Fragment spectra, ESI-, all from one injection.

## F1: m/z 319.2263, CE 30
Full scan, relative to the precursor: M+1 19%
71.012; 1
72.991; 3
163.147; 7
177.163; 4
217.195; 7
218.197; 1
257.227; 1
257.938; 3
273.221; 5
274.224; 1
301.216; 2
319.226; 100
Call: The ion is C20H31O3-. Eluted at 764 s.

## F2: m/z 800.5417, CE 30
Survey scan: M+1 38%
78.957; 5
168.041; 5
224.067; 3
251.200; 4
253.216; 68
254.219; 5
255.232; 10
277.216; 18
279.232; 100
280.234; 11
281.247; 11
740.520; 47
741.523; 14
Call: phosphatidylcholine; PC 16:1_18:2; C42H78NO8P; [M+HCOO]-. Eluted at 766 s.

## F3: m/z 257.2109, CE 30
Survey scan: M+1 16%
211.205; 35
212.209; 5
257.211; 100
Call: The ion is C15H29O3-. Class: Fatty Acyls. Eluted at 767 s.

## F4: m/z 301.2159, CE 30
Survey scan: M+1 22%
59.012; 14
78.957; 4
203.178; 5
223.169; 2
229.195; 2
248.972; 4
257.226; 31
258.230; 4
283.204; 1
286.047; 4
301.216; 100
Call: The ion is C20H29O2-. This ion alone may not settle the call. Eluted at 768 s.

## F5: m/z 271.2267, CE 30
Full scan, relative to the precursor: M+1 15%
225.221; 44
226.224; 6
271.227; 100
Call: The ion is C16H31O3-. Class: Fatty Acyls. Eluted at 785 s.

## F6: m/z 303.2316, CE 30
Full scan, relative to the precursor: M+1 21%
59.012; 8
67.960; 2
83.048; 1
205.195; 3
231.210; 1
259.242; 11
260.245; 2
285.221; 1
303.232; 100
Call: C20H31O2-; most likely C20H32O2 as [M-H]-. No structure assigned. Class: Fatty Acyls. Eluted at 790 s.

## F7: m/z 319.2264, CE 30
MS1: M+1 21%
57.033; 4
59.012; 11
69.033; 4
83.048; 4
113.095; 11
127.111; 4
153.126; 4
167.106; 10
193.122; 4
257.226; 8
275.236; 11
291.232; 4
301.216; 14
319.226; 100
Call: The ion is C20H31O3-. Class: Fatty Acyls. Eluted at 791 s.

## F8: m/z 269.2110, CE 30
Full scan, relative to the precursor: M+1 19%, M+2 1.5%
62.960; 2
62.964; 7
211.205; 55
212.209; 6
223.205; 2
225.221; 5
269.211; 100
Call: The ion is C16H29O3-. Eluted at 792 s.

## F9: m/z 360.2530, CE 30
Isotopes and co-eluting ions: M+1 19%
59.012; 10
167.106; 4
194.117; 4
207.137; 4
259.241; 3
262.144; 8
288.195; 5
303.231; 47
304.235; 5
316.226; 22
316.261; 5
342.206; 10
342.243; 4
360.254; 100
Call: C22H34NO3-; most likely C22H35NO3 as [M-H]-. No structure assigned. Eluted at 792 s.

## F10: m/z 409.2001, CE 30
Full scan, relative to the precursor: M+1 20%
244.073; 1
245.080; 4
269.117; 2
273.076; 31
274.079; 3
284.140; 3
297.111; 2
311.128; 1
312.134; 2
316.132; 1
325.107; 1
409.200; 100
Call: C25H29O5-; most likely C25H30O5 as [M-H]-. No structure assigned. Eluted at 793 s.
Candidates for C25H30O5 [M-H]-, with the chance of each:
CC(C)=CCC1C(C)=CCC2(C)C(=O)c3c(c(C=O)c(O)c(O)c3C(C)C)C(=O)C12: 0.14
Heliocide H4, CC(C)=CCC1C(C)=CCC2C(=O)c3c(C=O)c(O)c(O)c(C(C)C)c3C(=O)C21C: 0.09
CC(C)=CCCC1=CCC2(C)C(=O)c3c(c(C=O)c(O)c(O)c3C(C)C)C(=O)C2C1: 0.09
CC(C)=CCCC1=CCC2C(=O)c3c(C=O)c(O)c(O)c(C(C)C)c3C(=O)C2(C)C1: 0.09
other: 0.59

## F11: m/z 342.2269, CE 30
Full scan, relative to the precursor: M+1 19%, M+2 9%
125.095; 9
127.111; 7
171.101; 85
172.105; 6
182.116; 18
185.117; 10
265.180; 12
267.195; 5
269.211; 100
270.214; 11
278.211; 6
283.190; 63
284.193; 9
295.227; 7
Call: C18H32NO5-; most likely C18H33NO5 as [M-H]-. No structure assigned. Class: Fatty Acyls. Eluted at 793 s.

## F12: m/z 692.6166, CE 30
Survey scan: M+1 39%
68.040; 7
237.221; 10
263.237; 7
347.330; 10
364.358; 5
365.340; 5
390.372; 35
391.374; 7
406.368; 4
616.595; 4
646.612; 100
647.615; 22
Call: The ion is C43H82NO5-. Class: Sphingolipids. Eluted at 793 s.

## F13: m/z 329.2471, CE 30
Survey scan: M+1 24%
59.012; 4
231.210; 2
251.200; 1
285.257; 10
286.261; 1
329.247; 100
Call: C22H33O2-; most likely C22H34O2 as [M-H]-. No structure assigned. Class: Fatty Acyls. Eluted at 795 s.

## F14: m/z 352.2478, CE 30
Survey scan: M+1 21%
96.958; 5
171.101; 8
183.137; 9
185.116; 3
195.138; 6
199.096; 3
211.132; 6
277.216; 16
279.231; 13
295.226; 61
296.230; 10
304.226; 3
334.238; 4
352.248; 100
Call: The ion is C20H34NO4-. Eluted at 800 s.

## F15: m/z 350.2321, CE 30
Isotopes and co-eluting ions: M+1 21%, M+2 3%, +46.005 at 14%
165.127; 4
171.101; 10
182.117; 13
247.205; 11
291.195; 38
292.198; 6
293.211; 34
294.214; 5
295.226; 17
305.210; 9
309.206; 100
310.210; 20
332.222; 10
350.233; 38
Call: C20H32NO4-; most likely C20H33NO4 as [M-H]-. No structure assigned. Eluted at 800 s.

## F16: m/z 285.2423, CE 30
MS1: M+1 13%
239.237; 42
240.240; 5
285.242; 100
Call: The ion is C17H33O3-. Class: Fatty Acyls. Eluted at 801 s.

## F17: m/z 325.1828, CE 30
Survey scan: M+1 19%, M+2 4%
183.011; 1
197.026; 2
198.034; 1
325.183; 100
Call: C18H29O3S-; most likely C18H30O3S as [M-H]-. No structure assigned. Class: Benzene and substituted derivatives. Eluted at 803 s.
Candidates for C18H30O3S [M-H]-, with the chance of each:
4-dodecan-3-ylbenzenesulfonic acid, CCCCCCCCCC(CC)c1ccc(S(=O)(=O)O)cc1: 0.28
other: 0.72

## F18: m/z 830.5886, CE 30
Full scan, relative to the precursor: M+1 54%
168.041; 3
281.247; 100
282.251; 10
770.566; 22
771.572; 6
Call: Level 3: PC 18:1_18:1 | C44H84NO8P | [M+HCOO]-. Eluted at 803 s.

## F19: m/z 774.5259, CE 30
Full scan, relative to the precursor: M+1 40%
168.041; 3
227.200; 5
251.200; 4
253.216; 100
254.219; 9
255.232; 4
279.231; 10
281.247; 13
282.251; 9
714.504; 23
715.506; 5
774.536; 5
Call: Head-group and chain ions give phosphatidylcholine: PC 16:1_16:1, C40H76NO8P, [M+HCOO]-. Eluted at 806 s.

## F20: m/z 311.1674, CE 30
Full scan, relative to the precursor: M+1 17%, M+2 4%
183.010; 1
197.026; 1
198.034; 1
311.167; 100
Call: The ion is C17H27O3S-. Class: Benzene and substituted derivatives. Eluted at 808 s.

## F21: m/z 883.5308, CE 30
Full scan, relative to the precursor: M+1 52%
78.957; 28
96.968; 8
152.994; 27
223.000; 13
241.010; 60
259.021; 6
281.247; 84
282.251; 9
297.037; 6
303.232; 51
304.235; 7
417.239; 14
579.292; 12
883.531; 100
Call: Fragments are those of a phosphatidylinositol. Mass fits PI 18:1_20:4, C47H81O13P, as [M-H]-. Eluted at 808 s.

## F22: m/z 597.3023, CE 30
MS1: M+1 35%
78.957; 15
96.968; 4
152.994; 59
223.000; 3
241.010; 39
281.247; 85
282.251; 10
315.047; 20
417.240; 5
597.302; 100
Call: lysophosphatidylinositol; LPI 18:1; C27H51O12P; [M-H]-. Double-bond position and branching are not determined. Eluted at 809 s.

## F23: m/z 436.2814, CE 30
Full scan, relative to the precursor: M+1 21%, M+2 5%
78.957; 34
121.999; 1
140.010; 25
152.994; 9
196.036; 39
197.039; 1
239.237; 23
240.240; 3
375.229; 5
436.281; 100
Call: The ion is C21H43NO6P-. Class: Glycerophospholipids. Eluted at 810 s.

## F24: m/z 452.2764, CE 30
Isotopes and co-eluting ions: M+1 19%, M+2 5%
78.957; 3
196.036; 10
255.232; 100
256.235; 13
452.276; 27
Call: Lipid: LPE 16:0 (C21H44NO7P, [M-H]-). Branching and the place of the chain on the backbone are not determined. Eluted at 810 s.

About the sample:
Organism or sample type: Homo sapiens
Genotype: SIRT3 knockdown (shSIRT3)
Time: 72 h pyruvate deprivation
Method: negative mode, HSS T3 reversed phase
Treatment: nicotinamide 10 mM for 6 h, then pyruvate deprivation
Strain: RKO
Material: colorectal cancer cells
Title: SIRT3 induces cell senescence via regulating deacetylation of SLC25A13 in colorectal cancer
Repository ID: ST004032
